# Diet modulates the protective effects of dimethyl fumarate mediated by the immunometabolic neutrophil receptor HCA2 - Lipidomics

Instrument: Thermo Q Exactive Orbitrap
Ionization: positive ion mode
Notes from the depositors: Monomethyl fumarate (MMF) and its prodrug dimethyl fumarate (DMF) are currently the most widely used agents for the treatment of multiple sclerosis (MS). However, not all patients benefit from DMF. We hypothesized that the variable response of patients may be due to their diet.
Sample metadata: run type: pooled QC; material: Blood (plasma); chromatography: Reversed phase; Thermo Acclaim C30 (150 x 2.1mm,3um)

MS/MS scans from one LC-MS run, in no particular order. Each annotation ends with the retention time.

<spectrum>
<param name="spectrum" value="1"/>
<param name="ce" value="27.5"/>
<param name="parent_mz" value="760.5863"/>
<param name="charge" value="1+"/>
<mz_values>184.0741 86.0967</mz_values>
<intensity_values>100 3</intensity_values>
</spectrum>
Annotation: Ion C42H83NO8P+, likely [M+H]+ of C42H82NO8P; structure open. Likely class: Glycerophospholipids. Confidence 0.90. RT = 12.00 min.
Fragment ions: 184.0741 C5H15NO4P+

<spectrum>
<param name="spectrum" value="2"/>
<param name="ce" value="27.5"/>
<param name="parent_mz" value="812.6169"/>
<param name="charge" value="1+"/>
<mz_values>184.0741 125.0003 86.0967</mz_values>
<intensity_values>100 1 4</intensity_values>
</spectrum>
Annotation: Ion C46H87NO8P+, likely [M+H]+ of C46H86NO8P; structure open. Likely class: Glycerophospholipids. Confidence 0.96. RT = 11.71 min.
Fragment ions: 184.0741 C5H15NO4P+; 86.0967 C5H12N+

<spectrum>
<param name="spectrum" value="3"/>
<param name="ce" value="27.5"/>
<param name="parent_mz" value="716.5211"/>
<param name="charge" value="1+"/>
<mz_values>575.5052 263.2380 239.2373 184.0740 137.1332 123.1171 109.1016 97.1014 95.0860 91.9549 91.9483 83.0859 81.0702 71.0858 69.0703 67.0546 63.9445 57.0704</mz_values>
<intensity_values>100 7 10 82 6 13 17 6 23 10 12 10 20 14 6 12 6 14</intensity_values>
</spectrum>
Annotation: Ion formula C39H75NO8P+; adduct and structure open. Likely class: Glycerophospholipids. Confidence 1.00. RT = 9.63 min.
Fragment ions: 575.5052 C37H67O4+; 263.2380 C18H31O+; 239.2373 C16H31O+; 184.0740 C5H15NO4P+; 137.1332 C10H17+; 123.1171 C9H15+; 109.1016 C8H13+; 97.1014 C7H13+; 95.0860 C7H11+; 83.0859 C6H11+; 81.0702 C6H9+; 71.0858 C5H11+; 69.0703 C5H9+; 67.0546 C5H7+; 57.0704 C4H9+

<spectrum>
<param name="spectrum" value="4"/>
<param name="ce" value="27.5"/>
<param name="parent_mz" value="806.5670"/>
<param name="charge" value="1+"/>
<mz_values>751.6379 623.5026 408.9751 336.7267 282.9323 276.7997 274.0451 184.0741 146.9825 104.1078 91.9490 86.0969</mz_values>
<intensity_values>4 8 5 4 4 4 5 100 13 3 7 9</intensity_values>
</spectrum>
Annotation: Lipid PC 38:6 (C46H80NO8P, [M+H]+); chains and positions are not fixed. Confidence 0.94. RT = 11.50 min.
Fragment ions: 184.0741 C5H15NO4P+; 86.0969 C5H12N+

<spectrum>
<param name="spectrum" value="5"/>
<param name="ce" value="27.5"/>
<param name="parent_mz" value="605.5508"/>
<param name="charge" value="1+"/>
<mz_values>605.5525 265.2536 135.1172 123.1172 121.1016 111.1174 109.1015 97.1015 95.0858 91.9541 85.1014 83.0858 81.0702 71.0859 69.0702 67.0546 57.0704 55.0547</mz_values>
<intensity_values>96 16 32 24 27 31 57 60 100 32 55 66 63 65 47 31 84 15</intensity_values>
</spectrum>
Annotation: Tentative composition C39H73O4+. Likely class: Glycerolipids. Confidence 0.83. RT = 11.46 min.
Fragment ions: 605.5525 precursor; 265.2536 C18H33O+; 135.1172 C10H15+; 123.1172 C9H15+; 121.1016 C9H13+; 111.1174 C8H15+; 109.1015 C8H13+; 97.1015 C7H13+; 95.0858 C7H11+; 85.1014 C6H13+; 83.0858 C6H11+; 81.0702 C6H9+; 71.0859 C5H11+; 69.0702 C5H9+; 67.0546 C5H7+; 57.0704 C4H9+; 55.0547 C4H7+

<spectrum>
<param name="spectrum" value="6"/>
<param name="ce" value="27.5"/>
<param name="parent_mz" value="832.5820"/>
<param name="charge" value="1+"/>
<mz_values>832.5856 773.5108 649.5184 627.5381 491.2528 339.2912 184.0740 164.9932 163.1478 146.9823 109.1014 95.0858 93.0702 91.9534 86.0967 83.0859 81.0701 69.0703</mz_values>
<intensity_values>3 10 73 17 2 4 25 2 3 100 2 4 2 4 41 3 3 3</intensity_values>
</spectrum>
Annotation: Ion formula C46H84NNaO8P+; adduct and structure open. Likely class: Glycerophospholipids. Confidence 0.97. RT = 9.95 min.
Fragment ions: 832.5856 precursor; 773.5108 C43H75NaO8P+; 339.2912 C21H39O3+; 146.9823 C2H5NaO4P+; 86.0967 C5H12N+

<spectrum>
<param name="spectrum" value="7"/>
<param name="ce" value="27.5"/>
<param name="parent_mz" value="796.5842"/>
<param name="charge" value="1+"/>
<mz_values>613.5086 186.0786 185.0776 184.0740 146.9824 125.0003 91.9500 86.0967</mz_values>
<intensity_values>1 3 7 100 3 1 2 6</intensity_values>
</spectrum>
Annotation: Ion C45H83NO8P+, likely [M+H]+ of C45H82NO8P; structure open. Likely class: Glycerophospholipids. Confidence 0.97. RT = 10.12 min.
Fragment ions: 184.0740 C5H15NO4P+; 86.0967 C5H12N+

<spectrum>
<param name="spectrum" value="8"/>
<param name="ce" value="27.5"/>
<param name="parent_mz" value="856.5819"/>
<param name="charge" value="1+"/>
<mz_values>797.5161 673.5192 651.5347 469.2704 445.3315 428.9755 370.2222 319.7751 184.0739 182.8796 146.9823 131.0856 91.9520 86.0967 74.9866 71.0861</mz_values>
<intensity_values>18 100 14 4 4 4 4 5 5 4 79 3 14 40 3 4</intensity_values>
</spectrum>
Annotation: Ion C48H84NNaO8P+, likely [M+Na]+ of C48H84NO8P; structure open. Likely class: Glycerophospholipids. Confidence 0.91. RT = 10.61 min.
Fragment ions: 797.5161 C45H75NaO8P+; 146.9823 C2H5NaO4P+; 86.0967 C5H12N+; 71.0861 C5H11+

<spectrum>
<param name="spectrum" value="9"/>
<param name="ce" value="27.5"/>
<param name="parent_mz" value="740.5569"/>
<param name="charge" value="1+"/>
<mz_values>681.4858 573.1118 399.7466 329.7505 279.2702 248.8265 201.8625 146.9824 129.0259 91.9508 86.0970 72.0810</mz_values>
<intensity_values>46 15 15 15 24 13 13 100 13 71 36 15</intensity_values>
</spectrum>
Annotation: Ion C40H80NNaO7P+, likely [M+Na]+ of C40H80NO7P; structure open. Likely class: Glycerophospholipids. Confidence 0.91. RT = 11.66 min.
Fragment ions: 681.4858 C37H71NaO7P+; 279.2702 C19H35O+; 146.9824 C2H5NaO4P+; 86.0970 C5H12N+; 72.0810 C4H10N+

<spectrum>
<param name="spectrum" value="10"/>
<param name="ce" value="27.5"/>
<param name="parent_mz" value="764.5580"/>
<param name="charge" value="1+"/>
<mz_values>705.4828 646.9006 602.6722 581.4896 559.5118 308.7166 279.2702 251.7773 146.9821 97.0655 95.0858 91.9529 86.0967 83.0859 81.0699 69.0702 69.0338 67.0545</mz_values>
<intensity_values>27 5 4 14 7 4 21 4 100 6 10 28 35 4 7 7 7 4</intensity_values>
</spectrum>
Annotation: Ion formula C42H80NNaO7P+; adduct and structure open. Likely class: Glycerophospholipids. Confidence 0.93. RT = 10.17 min.
Fragment ions: 705.4828 C39H71NaO7P+; 279.2702 C19H35O+; 146.9821 C2H5NaO4P+; 97.0655 C6H9O+; 95.0858 C7H11+; 86.0967 C5H12N+; 83.0859 C6H11+; 81.0699 C6H9+; 69.0702 C5H9+; 69.0338 C4H5O+

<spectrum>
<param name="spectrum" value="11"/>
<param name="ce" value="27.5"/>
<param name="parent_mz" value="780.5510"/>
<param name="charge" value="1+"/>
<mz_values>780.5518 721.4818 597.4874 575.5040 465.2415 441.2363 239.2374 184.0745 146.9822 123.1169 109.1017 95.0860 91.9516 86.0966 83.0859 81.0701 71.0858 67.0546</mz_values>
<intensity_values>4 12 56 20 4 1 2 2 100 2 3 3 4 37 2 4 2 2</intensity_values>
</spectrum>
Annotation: Ion formula C42H80NNaO8P+; adduct and structure open. Likely class: Glycerophospholipids. Confidence 0.99. RT = 9.48 min.
Fragment ions: 780.5518 precursor; 721.4818 C39H71NaO8P+; 465.2415 C23H39NaO6P+; 146.9822 C2H5NaO4P+; 86.0966 C5H12N+

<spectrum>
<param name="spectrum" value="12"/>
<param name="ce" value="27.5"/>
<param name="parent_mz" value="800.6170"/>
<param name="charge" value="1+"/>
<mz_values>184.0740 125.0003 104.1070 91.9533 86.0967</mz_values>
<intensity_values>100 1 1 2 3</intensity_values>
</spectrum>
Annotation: Ion formula C45H87NO8P+; adduct and structure open. Likely class: Glycerophospholipids. Confidence 1.00. RT = 11.73 min.
Fragment ions: 184.0740 C5H15NO4P+

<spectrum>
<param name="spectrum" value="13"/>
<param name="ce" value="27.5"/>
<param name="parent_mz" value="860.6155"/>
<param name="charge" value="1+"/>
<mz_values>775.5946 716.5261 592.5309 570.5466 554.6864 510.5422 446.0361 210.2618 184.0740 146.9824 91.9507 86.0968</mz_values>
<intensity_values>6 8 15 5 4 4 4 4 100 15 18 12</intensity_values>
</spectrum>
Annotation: Ion C50H87NO8P+, likely [M+H-H2O]+ of C50H88NO9P; structure open. Likely class: Glycerophospholipids. Confidence 0.96. RT = 9.53 min.
Fragment ions: 716.5261 C39H75NO8P+; 592.5309 C37H70NO4+; 570.5466 C35H72NO4+; 184.0740 C5H15NO4P+; 86.0968 C5H12N+

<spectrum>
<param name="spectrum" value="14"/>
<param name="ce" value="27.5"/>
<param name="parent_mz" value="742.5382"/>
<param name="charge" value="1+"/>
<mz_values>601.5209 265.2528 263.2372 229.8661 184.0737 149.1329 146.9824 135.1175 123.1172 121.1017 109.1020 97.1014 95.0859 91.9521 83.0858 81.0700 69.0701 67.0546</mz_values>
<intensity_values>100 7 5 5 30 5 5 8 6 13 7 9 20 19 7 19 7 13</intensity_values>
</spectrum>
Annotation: Ion formula C41H77NO8P+; adduct and structure open. Likely class: Glycerophospholipids. Confidence 1.00. RT = 9.79 min.
Fragment ions: 601.5209 C39H69O4+; 265.2528 C18H33O+; 263.2372 C18H31O+; 184.0737 C5H15NO4P+; 149.1329 C11H17+; 135.1175 C10H15+; 123.1172 C9H15+; 121.1017 C9H13+; 109.1020 C8H13+; 97.1014 C7H13+; 95.0859 C7H11+; 83.0858 C6H11+; 81.0700 C6H9+; 69.0701 C5H9+; 67.0546 C5H7+

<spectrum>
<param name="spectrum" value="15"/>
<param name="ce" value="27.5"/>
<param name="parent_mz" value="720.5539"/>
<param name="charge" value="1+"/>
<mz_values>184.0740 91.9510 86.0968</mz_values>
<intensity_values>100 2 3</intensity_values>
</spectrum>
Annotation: Ion formula C39H79NO8P+; adduct and structure open. Likely class: Glycerophospholipids. Confidence 0.99. RT = 9.54 min.
Fragment ions: 184.0740 C5H15NO4P+

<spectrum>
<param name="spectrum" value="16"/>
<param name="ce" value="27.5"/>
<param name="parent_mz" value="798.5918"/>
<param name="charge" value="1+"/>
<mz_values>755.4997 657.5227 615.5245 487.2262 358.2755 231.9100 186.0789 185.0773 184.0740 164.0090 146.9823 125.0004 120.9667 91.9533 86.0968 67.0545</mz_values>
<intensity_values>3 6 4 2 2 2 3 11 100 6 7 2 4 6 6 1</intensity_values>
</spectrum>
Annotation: Ion C45H85NO8P+, likely [M+H]+ of C45H84NO8P; structure open. Likely class: Glycerophospholipids. Confidence 0.97. RT = 11.89 min.
Fragment ions: 657.5227 C38H74O6P+; 184.0740 C5H15NO4P+; 86.0968 C5H12N+

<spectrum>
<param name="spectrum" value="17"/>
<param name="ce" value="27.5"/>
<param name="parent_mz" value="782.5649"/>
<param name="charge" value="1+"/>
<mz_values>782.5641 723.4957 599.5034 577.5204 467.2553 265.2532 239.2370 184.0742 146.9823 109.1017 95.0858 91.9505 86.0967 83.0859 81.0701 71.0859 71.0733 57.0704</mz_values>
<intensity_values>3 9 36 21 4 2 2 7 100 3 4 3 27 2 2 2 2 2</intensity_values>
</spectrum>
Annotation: Lipid PC 34:1 (C42H82NO8P, [M+Na]+); chains and positions are not fixed. Confidence 0.93. RT = 10.64 min.
Fragment ions: 782.5641 precursor; 723.4957 C39H73NaO8P+; 146.9823 C2H5NaO4P+; 86.0967 C5H12N+

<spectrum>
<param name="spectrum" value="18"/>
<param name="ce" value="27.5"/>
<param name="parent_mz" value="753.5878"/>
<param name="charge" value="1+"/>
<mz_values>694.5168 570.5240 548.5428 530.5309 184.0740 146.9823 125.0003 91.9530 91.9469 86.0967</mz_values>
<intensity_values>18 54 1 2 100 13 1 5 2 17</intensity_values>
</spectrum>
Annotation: Ion formula C41H83N2NaO6P+; adduct and structure open. Likely class: Sphingolipids. Confidence 0.91. RT = 10.49 min.
Fragment ions: 694.5168 C38H74NNaO6P+; 146.9823 C2H5NaO4P+; 86.0967 C5H12N+

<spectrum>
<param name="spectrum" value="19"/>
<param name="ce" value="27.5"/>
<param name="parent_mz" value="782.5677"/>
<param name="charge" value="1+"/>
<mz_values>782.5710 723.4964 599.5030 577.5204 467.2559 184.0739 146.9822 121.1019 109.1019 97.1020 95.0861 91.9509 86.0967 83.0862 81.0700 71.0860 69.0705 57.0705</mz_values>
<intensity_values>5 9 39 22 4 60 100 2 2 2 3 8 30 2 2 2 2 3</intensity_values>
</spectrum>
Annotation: Lipid PC 34:1 (C42H82NO8P, [M+Na]+); chains and positions are not fixed. Confidence 0.94. RT = 11.03 min.
Fragment ions: 782.5710 precursor; 723.4964 C39H73NaO8P+; 146.9822 C2H5NaO4P+; 86.0967 C5H12N+

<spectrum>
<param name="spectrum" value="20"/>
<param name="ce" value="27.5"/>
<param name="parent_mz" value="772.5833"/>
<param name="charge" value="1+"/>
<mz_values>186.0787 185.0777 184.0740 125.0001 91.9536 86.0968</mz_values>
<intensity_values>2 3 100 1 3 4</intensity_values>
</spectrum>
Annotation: Ion formula C43H83NO8P+; adduct and structure open. Likely class: Glycerophospholipids. Confidence 1.00. RT = 10.61 min.
Fragment ions: 184.0740 C5H15NO4P+

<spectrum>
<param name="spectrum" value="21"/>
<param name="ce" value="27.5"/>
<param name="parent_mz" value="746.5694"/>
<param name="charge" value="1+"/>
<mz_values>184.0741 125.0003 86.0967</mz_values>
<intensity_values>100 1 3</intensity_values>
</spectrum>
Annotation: Ion C41H81NO8P+, likely [M+H]+ of C41H80NO8P; structure open. Likely class: Glycerophospholipids. Confidence 0.92. RT = 9.69 min.
Fragment ions: 184.0741 C5H15NO4P+

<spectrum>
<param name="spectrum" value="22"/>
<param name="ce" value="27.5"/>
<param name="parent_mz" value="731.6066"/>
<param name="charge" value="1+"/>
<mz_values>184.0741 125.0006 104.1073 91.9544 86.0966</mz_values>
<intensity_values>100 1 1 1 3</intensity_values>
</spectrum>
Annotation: sphingomyelin; SM 36:1;O2; C41H83N2O6P; [M+H]+. RT = 10.43 min.
Fragment ions: 184.0741 C5H15NO4P+

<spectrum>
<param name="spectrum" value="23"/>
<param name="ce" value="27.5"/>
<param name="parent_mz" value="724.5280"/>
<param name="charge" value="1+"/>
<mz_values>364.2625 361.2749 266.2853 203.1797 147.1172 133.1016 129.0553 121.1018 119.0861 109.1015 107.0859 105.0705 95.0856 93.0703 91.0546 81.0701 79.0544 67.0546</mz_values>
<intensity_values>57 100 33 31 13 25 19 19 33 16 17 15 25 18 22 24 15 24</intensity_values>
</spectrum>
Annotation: Ion formula C41H75NO7P+; adduct and structure open. Likely class: Glycerophospholipids. Confidence 1.00. RT = 10.28 min.
Fragment ions: 361.2749 C23H37O3+; 266.2853 C18H36N+; 203.1797 C15H23+; 147.1172 C11H15+; 133.1016 C10H13+; 129.0553 C6H9O3+; 121.1018 C9H13+; 119.0861 C9H11+; 109.1015 C8H13+; 107.0859 C8H11+; 105.0705 C8H9+; 95.0856 C7H11+; 93.0703 C7H9+; 91.0546 C7H7+; 81.0701 C6H9+; 79.0544 C6H7+; 67.0546 C5H7+

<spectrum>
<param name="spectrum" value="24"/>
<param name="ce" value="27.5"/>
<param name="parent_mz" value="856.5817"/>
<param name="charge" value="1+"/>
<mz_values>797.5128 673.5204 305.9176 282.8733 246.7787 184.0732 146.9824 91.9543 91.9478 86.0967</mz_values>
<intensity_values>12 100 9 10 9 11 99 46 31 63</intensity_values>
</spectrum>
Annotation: Lipid PC 40:6 (C48H84NO8P, [M+Na]+); chains and positions are not fixed. This ion alone may not settle the call. Confidence 0.91. RT = 9.44 min.
Fragment ions: 797.5128 C45H75NaO8P+; 146.9824 C2H5NaO4P+; 86.0967 C5H12N+

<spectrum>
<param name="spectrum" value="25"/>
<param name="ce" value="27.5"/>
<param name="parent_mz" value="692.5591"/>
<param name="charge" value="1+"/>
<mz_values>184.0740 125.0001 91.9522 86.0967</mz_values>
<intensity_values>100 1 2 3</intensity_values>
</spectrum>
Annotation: Lipid PC O-30:0 (C38H78NO7P, [M+H]+); chains and positions are not fixed. Confidence 1.00. RT = 9.86 min.
Fragment ions: 184.0740 C5H15NO4P+

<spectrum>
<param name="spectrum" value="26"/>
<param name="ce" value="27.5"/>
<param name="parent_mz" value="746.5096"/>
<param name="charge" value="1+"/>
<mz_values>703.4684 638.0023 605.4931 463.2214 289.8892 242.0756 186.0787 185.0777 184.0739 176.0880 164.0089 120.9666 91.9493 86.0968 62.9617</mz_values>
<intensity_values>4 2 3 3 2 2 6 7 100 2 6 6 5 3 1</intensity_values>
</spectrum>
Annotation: Ion formula C41H74NNaO7P+; adduct and structure open. Likely class: Glycerophospholipids. This ion alone may not settle the call. Confidence 0.98. RT = 10.28 min.
Fragment ions: 164.0089 C2H8NNaO4P+
